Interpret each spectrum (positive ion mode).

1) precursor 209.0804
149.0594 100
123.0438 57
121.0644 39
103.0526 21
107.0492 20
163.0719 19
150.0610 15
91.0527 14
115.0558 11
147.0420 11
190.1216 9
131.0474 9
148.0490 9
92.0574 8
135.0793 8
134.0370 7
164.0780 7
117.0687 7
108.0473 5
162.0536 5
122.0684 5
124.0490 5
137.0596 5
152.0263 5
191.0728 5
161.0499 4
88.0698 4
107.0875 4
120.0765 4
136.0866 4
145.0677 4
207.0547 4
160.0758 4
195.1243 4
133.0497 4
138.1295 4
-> Ion formula C11H13O4+; adduct and structure open. Elutes at 1.2 min.
Peak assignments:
107.0492: C7H7O+
117.0687: C9H9+ loss of C2H4O4
121.0644: C8H9O+ loss of C3H4O3
123.0438: C7H7O2+ loss of C4H6O2
135.0793: C9H11O+ loss of C2H2O3
137.0596: C8H9O2+ loss of C3H4O2
149.0594: C9H9O2+ loss of C2H4O2

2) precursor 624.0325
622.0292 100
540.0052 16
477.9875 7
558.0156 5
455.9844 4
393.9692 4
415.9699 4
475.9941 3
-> No annotation. Elutes at 1.7 min.

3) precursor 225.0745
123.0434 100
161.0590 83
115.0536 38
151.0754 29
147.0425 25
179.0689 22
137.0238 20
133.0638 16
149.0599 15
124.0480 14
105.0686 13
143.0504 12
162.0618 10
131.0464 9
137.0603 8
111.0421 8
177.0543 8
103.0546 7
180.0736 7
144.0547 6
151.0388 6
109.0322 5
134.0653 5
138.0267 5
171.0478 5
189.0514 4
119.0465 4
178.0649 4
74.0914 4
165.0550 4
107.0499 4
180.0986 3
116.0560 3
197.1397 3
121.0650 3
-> C11H13O5+; most likely C11H12O5 as [M+H]+. No structure assigned. Elutes at 1.8 min.
Peak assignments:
103.0546: C8H7+
105.0686: C8H9+
115.0536: C9H7+
123.0434: C7H7O2+
133.0638: C9H9O+ loss of C2H4O4
147.0425: C9H7O2+ loss of C2H6O3
149.0599: C9H9O2+ loss of C2H4O3
151.0388: C8H7O3+ loss of C3H6O2
151.0754: C9H11O2+ loss of C2H2O3
161.0590: C10H9O2+ loss of CH2O2 + H2O
177.0543: C10H9O3+ loss of CH4O2
179.0689: C10H11O3+ loss of CH2O2

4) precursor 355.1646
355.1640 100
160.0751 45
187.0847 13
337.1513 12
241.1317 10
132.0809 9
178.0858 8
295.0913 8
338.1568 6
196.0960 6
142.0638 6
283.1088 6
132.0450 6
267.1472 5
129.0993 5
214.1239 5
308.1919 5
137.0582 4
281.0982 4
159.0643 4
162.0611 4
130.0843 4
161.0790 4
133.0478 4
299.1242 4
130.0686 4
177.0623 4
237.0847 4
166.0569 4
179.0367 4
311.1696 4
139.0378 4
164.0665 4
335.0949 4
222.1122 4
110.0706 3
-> Ion formula C20H23N2O4+; adduct and structure open. Elutes at 2.9 min.
Peak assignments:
132.0809: C9H10N+
137.0582: C8H9O2+
139.0378: C7H7O3+
142.0638: C10H8N+
159.0643: C7H11O4+
160.0751: C10H10NO+
178.0858: C10H12NO2+
196.0960: C10H14NO3+
222.1122: C12H16NO3+
237.0847: C11H13N2O4+
241.1317: C15H17N2O+
267.1472: C17H19N2O+ loss of C3H4O3
355.1640: C20H23N2O4+ precursor

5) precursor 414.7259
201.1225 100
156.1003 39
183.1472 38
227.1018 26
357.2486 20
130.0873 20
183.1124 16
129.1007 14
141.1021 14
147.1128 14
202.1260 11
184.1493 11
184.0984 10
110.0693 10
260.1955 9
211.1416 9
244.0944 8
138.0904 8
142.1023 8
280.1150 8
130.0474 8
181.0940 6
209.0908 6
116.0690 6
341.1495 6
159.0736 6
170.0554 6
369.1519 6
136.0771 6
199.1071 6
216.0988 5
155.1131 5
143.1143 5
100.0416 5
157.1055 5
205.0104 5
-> No confident match or formula. Elutes at 3.0 min.

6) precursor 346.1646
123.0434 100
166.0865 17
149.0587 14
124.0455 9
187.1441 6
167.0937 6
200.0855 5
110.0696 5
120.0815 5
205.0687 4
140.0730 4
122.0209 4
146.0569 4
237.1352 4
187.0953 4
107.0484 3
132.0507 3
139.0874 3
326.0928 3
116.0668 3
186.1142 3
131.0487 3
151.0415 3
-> Ion formula C19H24NO5+; adduct and structure open. Elutes at 3.1 min.
Peak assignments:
123.0434: C7H7O2+
149.0587: C9H9O2+

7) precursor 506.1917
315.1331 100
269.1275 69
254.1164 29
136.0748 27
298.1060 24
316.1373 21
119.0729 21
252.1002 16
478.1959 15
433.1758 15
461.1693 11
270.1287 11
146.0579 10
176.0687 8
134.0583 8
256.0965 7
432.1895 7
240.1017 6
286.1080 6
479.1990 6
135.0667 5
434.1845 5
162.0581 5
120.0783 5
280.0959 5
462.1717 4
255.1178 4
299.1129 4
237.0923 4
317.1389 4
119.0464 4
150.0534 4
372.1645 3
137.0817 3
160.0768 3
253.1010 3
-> C27H28N3O7+; most likely C27H27N3O7 as [M+H]+. No structure assigned. Elutes at 3.1 min.
Peak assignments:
119.0729: C8H9N+•
136.0748: C8H10NO+
240.1017: C15H14NO2+
252.1002: C16H14NO2+
254.1164: C16H16NO2+
256.0965: C15H14NO3+
269.1275: C16H17N2O2+
280.0959: C17H14NO3+
298.1060: C17H16NO4+
315.1331: C17H19N2O4+
432.1895: C25H26N3O4+ loss of C2H2O3
433.1758: C25H25N2O5+ loss of C2H3NO2
461.1693: C26H25N2O6+ loss of CH3NO
478.1959: C26H28N3O6+ loss of CO
Structure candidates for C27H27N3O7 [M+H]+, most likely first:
NC1Cc2ccc(O)c(c2)Oc2ccc(cc2)CC(C(=O)O)NC(=O)C(Cc2ccc(O)cc2)NC1=O (in silico), p=0.14
NC1Cc2ccc(cc2)Oc2cc(ccc2O)CC(C(=O)O)N=C(O)C(Cc2ccc(O)cc2)N=C1O (in silico), p=0.03
other, p=0.83

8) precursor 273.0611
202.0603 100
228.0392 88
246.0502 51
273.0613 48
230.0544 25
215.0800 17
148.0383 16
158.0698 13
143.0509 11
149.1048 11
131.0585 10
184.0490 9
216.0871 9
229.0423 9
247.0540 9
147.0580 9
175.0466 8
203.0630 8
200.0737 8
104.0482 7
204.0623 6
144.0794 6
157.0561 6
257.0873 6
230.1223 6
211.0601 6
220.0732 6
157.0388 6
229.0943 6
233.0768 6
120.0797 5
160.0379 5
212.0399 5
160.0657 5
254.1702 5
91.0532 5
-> C12H9N4O4+; most likely C12H8N4O4 as [M+H]+. No structure assigned. Class: Pteridines and derivatives. Elutes at 3.1 min.
Peak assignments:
104.0482: C7H6N+
148.0383: C8H6NO2+
157.0388: C9H5N2O+
158.0698: C9H8N3+
160.0379: C9H6NO2+
184.0490: C10H6N3O+ loss of C2H3NO3
202.0603: C10H8N3O2+ loss of C2HNO2
211.0601: C11H7N4O+ loss of CH2O3
228.0392: C11H6N3O3+ loss of CH3NO
230.0544: C11H8N3O3+ loss of HNCO
246.0502: C11H8N3O4+ loss of HCN
273.0613: C12H9N4O4+ precursor
Structure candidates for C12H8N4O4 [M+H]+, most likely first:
10-methyl-2,4-dioxobenzo[g]pteridine-7-carboxylic acid, Cn1c2nc(=O)[nH]c(=O)c-2nc2cc(C(=O)O)ccc21, p=0.25
7-methyl-2,4-dioxo-1H-benzo[g]pteridine-8-carboxylic acid, Cc1cc2nc3c(=O)[nH]c(=O)[nH]c3nc2cc1C(=O)O, p=0.18
8-methyl-2,4-dioxo-1H-benzo[g]pteridine-7-carboxylic acid, Cc1cc2nc3[nH]c(=O)[nH]c(=O)c3nc2cc1C(=O)O, p=0.11
4-(2,6-dioxo-3,5-dihydropurin-8-yl)benzoic acid, O=C1NC(=O)C2N=C(c3ccc(C(=O)O)cc3)N=C2N1, p=0.05
other, p=0.41

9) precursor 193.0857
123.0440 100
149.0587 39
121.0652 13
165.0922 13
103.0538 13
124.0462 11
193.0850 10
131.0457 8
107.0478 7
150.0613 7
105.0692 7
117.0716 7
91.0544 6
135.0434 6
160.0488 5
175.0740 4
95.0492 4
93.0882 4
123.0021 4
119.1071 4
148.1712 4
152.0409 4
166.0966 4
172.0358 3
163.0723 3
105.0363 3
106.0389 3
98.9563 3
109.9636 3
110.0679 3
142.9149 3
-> Ion formula C11H13O3+; adduct and structure open. Elutes at 3.7 min.
Peak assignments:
91.0544: C7H7+
103.0538: C8H7+ loss of C3H6O3
105.0692: C8H9+ loss of C3H4O3
107.0478: C7H7O+ loss of C4H6O2
121.0652: C8H9O+ loss of C3H4O2
123.0440: C7H7O2+ loss of C4H6O
135.0434: C8H7O2+ loss of C3H6O
149.0587: C9H9O2+ loss of C2H4O
175.0740: C11H11O2+ loss of H2O
193.0850: C11H13O3+ precursor

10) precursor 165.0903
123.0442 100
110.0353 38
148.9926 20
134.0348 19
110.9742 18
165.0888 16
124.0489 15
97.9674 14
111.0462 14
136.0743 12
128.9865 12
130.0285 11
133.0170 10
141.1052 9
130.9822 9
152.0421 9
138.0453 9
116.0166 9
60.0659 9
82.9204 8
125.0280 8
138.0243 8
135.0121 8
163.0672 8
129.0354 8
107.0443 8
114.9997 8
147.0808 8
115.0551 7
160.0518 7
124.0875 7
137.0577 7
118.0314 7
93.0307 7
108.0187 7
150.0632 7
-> Ion formula C10H13O2+; adduct and structure open. May be an in-source fragment. Elutes at 3.7 min.
Peak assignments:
110.0353: C6H6O2+•
123.0442: C7H7O2+ loss of C3H6
165.0888: C10H13O2+ precursor

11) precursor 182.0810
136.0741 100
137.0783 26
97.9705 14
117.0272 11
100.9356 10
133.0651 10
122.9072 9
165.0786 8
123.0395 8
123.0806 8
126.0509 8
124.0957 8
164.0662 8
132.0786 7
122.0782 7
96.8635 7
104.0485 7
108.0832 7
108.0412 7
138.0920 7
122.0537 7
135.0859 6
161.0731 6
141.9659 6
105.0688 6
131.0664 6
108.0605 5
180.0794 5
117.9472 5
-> C9H12NO3+; most likely C9H11NO3 as [M+H]+. No structure assigned. Elutes at 3.7 min.
Peak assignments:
104.0485: C7H6N+ loss of C2H6O3
105.0688: C8H9+ loss of CH3NO3
123.0806: C8H11O+ loss of CHNO2
136.0741: C8H10NO+ loss of CH2O2
Structure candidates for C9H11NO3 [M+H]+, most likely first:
o-Tyrosine, NC(Cc1ccccc1O)C(=O)O, p=0.18
other, p=0.82

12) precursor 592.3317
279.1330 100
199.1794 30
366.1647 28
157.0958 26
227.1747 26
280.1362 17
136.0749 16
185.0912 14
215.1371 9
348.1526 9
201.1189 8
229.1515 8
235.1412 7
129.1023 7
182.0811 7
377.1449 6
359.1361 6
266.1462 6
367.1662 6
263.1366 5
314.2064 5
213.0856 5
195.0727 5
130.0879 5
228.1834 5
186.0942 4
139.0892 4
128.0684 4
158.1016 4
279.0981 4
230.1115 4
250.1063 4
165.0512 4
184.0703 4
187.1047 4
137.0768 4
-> C29H46N5O8+; most likely C29H45N5O8 as [M+H]+. No structure assigned. Elutes at 3.8 min.
Peak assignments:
129.1023: C6H13N2O+
136.0749: C8H10NO+
157.0958: C7H13N2O2+
182.0811: C9H12NO3+
185.0912: C8H13N2O3+
199.1794: C11H23N2O+
213.0856: C9H13N2O4+
215.1371: C10H19N2O3+
227.1747: C12H23N2O2+
279.1330: C14H19N2O4+
314.2064: C15H28N3O4+
348.1526: C17H22N3O5+
366.1647: C17H24N3O6+
Structure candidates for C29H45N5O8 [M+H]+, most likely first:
CCC(C)C(N)C(=O)NC(C(=O)NC(CO)C(=O)N1CCCC1C(=O)NC(Cc1ccc(O)cc1)C(=O)O)C(C)CC (in silico), p=0.05
CC(C)CC(N)C(=O)NC(CC(C)C)C(=O)NC(CO)C(=O)N1CCCC1C(=O)NC(Cc1ccc(O)cc1)C(=O)O (in silico), p=0.04
CCC(C)C(NC(=O)C(N)CC(C)C)C(=O)NC(CO)C(=O)N1CCCC1C(=O)NC(Cc1ccc(O)cc1)C(=O)O (in silico), p=0.03
other, p=0.88

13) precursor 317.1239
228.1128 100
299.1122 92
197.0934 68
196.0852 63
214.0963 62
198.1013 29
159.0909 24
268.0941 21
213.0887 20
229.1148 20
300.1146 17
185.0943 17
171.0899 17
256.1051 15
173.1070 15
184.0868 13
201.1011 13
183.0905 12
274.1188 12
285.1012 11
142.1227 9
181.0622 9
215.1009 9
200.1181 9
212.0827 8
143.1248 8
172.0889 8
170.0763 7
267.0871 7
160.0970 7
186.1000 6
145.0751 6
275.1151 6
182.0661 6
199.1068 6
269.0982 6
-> C15H17N4O4+; most likely C15H16N4O4 as [M+H]+. No structure assigned. Elutes at 3.9 min.
Peak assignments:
145.0751: C9H9N2+
159.0909: C10H11N2+
171.0899: C11H11N2+
173.1070: C11H13N2+
183.0905: C12H11N2+
184.0868: C11H10N3+
185.0943: C13H13O+
196.0852: C12H10N3+
197.0934: C12H11N3+•
198.1013: C12H12N3+
200.1181: C12H14N3+
201.1011: C12H13N2O+
213.0887: C12H11N3O+•
214.0963: C12H12N3O+
228.1128: C13H14N3O+ loss of C2H3NO3
267.0871: C14H11N4O2+ loss of CH6O2
268.0941: C14H12N4O2+•
299.1122: C15H15N4O3+ loss of H2O

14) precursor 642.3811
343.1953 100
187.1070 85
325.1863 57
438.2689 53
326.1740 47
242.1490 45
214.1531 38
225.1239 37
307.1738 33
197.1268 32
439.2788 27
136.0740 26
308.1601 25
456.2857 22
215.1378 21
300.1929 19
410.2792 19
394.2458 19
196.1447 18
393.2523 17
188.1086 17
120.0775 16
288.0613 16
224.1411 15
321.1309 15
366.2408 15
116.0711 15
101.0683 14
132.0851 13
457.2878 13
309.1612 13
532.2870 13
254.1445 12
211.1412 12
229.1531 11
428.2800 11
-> C29H52N7O9+; most likely C29H51N7O9 as [M+H]+. No structure assigned. Elutes at 4.0 min.
Peak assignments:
136.0740: C6H8N4+•
187.1070: C8H15N2O3+
197.1268: C10H17N2O2+
211.1412: C9H17N5O+•
214.1531: C10H20N3O2+
215.1378: C10H19N2O3+
225.1239: C14H15N3+•
229.1531: C11H21N2O3+
242.1490: C11H20N3O3+
254.1445: C7H20N5O5+
309.1612: C24H21+
321.1309: C17H21O6+
325.1863: C15H25N4O4+
326.1740: C20H24NO3+
394.2458: C21H34N2O5+•
428.2800: C15H38N7O7+
439.2788: C23H39N2O6+
457.2878: C23H41N2O7+
532.2870: C27H40N4O7+•

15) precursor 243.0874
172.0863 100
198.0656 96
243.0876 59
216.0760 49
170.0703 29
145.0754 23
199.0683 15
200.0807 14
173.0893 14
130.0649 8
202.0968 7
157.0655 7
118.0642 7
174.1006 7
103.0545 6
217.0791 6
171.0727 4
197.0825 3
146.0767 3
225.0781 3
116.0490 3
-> [M+H]+, C12H10N4O2, Cc1cc2nc3nc(O)nc(O)c3nc2cc1C, lumichrome [level 2]. Elutes at 4.2 min.
Peak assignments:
103.0545: C8H7+
118.0642: C8H8N+
130.0649: C9H8N+
145.0754: C9H9N2+ loss of C3H2N2O2
170.0703: C10H8N3+ loss of C2H3NO2
172.0863: C10H10N3+ loss of C2HNO2
198.0656: C11H8N3O+ loss of CH3NO
200.0807: C11H10N3O+ loss of HNCO
216.0760: C11H10N3O2+ loss of HCN
243.0876: C12H11N4O2+ precursor

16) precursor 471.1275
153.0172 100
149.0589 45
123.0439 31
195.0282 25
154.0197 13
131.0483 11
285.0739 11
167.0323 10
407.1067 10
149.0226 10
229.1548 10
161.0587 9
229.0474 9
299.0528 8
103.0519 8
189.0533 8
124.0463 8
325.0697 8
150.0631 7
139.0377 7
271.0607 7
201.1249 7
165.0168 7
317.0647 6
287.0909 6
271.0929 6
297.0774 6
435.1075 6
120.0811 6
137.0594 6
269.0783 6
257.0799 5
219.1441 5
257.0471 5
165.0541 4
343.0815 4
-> C24H23O10+; most likely C24H22O10 as [M+H]+. No structure assigned. Elutes at 4.5 min.
Peak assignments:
123.0439: C7H7O2+
131.0483: C9H7O+
137.0594: C8H9O2+
139.0377: C7H7O3+
149.0226: C8H5O3+
149.0589: C9H9O2+
153.0172: C7H5O4+
161.0587: C10H9O2+
165.0168: C8H5O4+
165.0541: C9H9O3+
167.0323: C8H7O4+
189.0533: C11H9O3+
195.0282: C9H7O5+
229.0474: C13H9O4+
257.0799: C15H13O4+
269.0783: C16H13O4+
285.0739: C16H13O5+
287.0909: C16H15O5+
299.0528: C16H11O6+
317.0647: C16H13O7+
325.0697: C18H13O6+
435.1075: C24H19O8+ loss of 2 H2O

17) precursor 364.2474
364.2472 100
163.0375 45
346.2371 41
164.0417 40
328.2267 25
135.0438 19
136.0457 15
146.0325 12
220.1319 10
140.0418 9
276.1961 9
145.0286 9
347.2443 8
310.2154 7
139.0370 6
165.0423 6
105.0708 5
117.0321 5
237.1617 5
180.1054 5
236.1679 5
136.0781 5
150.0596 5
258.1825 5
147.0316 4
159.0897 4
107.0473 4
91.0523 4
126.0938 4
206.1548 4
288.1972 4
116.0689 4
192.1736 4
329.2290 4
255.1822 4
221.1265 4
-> Ion formula C21H34NO4+; adduct and structure open. Elutes at 4.6 min.
Peak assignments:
117.0321: C8H5O+
135.0438: C8H7O2+
145.0286: C9H5O2+
163.0375: C9H7O3+
192.1736: C13H22N+
220.1319: C13H18NO2+
237.1617: C18H21+
310.2154: C21H28NO+ loss of 3 H2O
328.2267: C21H30NO2+ loss of 2 H2O
346.2371: C21H32NO3+ loss of H2O
347.2443: C21H33NO3+•
364.2472: C21H34NO4+ precursor

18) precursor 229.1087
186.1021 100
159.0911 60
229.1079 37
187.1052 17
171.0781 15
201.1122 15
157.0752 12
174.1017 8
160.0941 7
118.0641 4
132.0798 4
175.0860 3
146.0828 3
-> C12H13N4O+; most likely C12H12N4O as [M+H]+. No structure assigned. Elutes at 4.8 min.
Peak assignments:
118.0641: C8H8N+
157.0752: C10H9N2+ loss of C2H4N2O
159.0911: C10H11N2+ loss of C2H2N2O
171.0781: C10H9N3+•
174.1017: C10H12N3+ loss of C2HNO
186.1021: C11H12N3+ loss of HNCO
201.1122: C11H13N4+ loss of CO
229.1079: C12H13N4O+ precursor

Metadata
Listed for the study as a whole: Homo sapiens, Rattus norvegicus
Mass spectrometer: maXis
Preparation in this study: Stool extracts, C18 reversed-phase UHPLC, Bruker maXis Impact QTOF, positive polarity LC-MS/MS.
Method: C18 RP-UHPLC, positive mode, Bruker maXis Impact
Material: stool
Project: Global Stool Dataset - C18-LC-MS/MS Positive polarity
